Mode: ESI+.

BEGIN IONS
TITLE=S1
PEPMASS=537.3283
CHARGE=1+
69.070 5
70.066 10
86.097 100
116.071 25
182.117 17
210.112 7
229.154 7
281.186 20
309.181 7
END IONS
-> Likely formula C27H44N4O7 ([M+H]+, ion C27H45N4O7+). Likely class: Carboxylic acids and derivatives. Eluted at 4.5 min.
Peak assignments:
- m/z 309.181 C16H25N2O4+
- m/z 281.186 C15H25N2O3+
- m/z 229.154 C11H21N2O3+
- m/z 210.112 C11H16NO3+
- m/z 182.117 C10H16NO2+
- m/z 116.071 C5H10NO2+
- m/z 86.097 C5H12N+
- m/z 70.066 C4H8N+
- m/z 69.070 C5H9+

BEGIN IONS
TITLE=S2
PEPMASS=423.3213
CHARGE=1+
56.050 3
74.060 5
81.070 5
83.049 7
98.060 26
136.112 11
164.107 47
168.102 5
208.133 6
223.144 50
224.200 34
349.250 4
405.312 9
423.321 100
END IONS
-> Ion formula C24H43N2O4+; adduct and structure open. Eluted at 4.6 min.
Peak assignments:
- m/z 423.321 C24H43N2O4+ (precursor)
- m/z 405.312 C24H41N2O3+ loss of H2O
- m/z 349.250 C20H33N2O3+ loss of C4H10O
- m/z 224.200 C14H26NO+ loss of C10H17NO3
- m/z 223.144 C12H19N2O2+
- m/z 208.133 C12H18NO2+
- m/z 168.102 C9H14NO2+
- m/z 164.107 C10H14NO+
- m/z 136.112 C9H14N+
- m/z 98.060 C5H8NO+
- m/z 83.049 C5H7O+
- m/z 81.070 C6H9+
- m/z 74.060 C3H8NO+
- m/z 56.050 C3H6N+

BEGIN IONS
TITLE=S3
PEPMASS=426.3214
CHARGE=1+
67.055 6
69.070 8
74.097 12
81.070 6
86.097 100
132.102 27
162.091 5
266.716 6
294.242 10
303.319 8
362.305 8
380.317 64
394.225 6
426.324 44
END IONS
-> Likely formula C24H43NO5 ([M+H]+, ion C24H44NO5+). Likely class: Carboxylic acids and derivatives. Eluted at 4.5 min.
Peak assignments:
- m/z 426.324 C24H44NO5+ (precursor)
- m/z 380.317 C23H42NO3+ loss of CH2O2
- m/z 362.305 C23H40NO2+ loss of CH2O2 + H2O
- m/z 162.091 C10H12NO+
- m/z 132.102 C6H14NO2+
- m/z 86.097 C5H12N+
- m/z 81.070 C6H9+
- m/z 74.097 C4H12N+
- m/z 69.070 C5H9+
- m/z 67.055 C5H7+

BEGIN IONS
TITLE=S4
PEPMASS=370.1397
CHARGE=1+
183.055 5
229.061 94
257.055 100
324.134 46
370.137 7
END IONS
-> Likely formula C19H19N3O5 ([M+H]+, ion C19H20N3O5+). Likely class: Carboxylic acids and derivatives. Eluted at 4.5 min.
Peak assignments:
- m/z 370.137 C19H20N3O5+ (precursor)
- m/z 324.134 C18H18N3O3+ loss of CH2O2
- m/z 257.055 C13H9N2O4+ loss of C6H11NO
- m/z 229.061 C12H9N2O3+ loss of C7H11NO2

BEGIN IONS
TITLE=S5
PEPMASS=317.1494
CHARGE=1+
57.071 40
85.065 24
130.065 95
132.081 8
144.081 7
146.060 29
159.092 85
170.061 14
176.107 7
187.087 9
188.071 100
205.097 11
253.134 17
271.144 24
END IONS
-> Level 3: related to the [M+H]+ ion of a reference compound, CCC(=O)NC(Cc1c[nH]c2ccccc12)C(=O)O, with +C3H4O (+56.0262 Da). Formula C17H20N2O4, [M+H]+. The link is tentative. Eluted at 4.6 min.
Peak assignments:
- m/z 271.144 C16H19N2O2+ loss of CH2O2
- m/z 253.134 C16H17N2O+ loss of CH2O2 + H2O
- m/z 205.097 C11H13N2O2+ loss of C6H8O2
- m/z 188.071 C11H10NO2+ loss of C6H11NO2
- m/z 187.087 C11H11N2O+ loss of C6H10O3
- m/z 170.061 C11H8NO+ loss of C6H13NO3
- m/z 159.092 C10H11N2+ loss of C7H10O4
- m/z 146.060 C9H8NO+ loss of C8H13NO3
- m/z 144.081 C10H10N+ loss of C7H11NO4
- m/z 132.081 C9H10N+ loss of C8H11NO4
- m/z 130.065 C9H8N+ loss of C8H13NO4

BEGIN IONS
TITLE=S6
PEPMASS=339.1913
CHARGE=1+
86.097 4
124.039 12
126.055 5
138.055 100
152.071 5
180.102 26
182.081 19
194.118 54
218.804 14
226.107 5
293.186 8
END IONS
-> Likely formula C17H26N2O5 ([M+H]+, ion C17H27N2O5+). Likely class: Carboxylic acids and derivatives. Eluted at 4.5 min.
Peak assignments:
- m/z 293.186 C16H25N2O3+ loss of CH2O2
- m/z 194.118 C11H16NO2+ loss of C6H11NO3
- m/z 182.081 C9H12NO3+ loss of C8H15NO2
- m/z 180.102 C10H14NO2+ loss of C7H13NO3
- m/z 152.071 C8H10NO2+ loss of C9H17NO3
- m/z 138.055 C7H8NO2+
- m/z 126.055 C6H8NO2+
- m/z 124.039 C6H6NO2+
- m/z 86.097 C5H12N+

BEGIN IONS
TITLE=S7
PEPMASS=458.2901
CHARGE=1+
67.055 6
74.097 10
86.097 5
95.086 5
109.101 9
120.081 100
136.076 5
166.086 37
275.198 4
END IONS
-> Ion formula C27H40NO5+; adduct and structure open. Eluted at 4.6 min.
Peak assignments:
- m/z 166.086 C9H12NO2+
- m/z 136.076 C8H10NO+
- m/z 120.081 C8H10N+
- m/z 109.101 C8H13+
- m/z 95.086 C7H11+
- m/z 86.097 C5H12N+
- m/z 74.097 C4H12N+
- m/z 67.055 C5H7+

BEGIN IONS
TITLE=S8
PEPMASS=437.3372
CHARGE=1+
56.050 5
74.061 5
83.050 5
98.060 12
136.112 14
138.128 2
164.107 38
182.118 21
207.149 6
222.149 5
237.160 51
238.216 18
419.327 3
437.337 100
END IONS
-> Likely formula C25H44N2O4 ([M+H]+, ion C25H45N2O4+). Eluted at 4.6 min.
Peak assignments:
- m/z 437.337 C25H45N2O4+ (precursor)
- m/z 419.327 C25H43N2O3+ loss of H2O
- m/z 238.216 C15H28NO+ loss of C10H17NO3
- m/z 237.160 C13H21N2O2+
- m/z 222.149 C13H20NO2+
- m/z 207.149 C12H19N2O+
- m/z 182.118 C10H16NO2+
- m/z 164.107 C10H14NO+
- m/z 138.128 C9H16N+
- m/z 136.112 C9H14N+
- m/z 98.060 C5H8NO+
- m/z 83.050 C5H7O+
- m/z 74.061 C3H8NO+
- m/z 56.050 C3H6N+

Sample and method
The study covers: Botrytis cinerea, Bacillus subtilis
Acquired on: Q Exactive HF
Study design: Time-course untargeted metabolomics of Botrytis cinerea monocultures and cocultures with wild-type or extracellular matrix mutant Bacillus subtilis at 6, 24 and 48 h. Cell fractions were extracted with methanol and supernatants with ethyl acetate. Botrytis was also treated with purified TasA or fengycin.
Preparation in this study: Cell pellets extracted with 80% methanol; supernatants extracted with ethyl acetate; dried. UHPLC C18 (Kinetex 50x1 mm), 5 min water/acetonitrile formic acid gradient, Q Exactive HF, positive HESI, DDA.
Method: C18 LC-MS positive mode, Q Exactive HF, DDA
Study: Botrytis-Bacillus - Interaction
Keywords: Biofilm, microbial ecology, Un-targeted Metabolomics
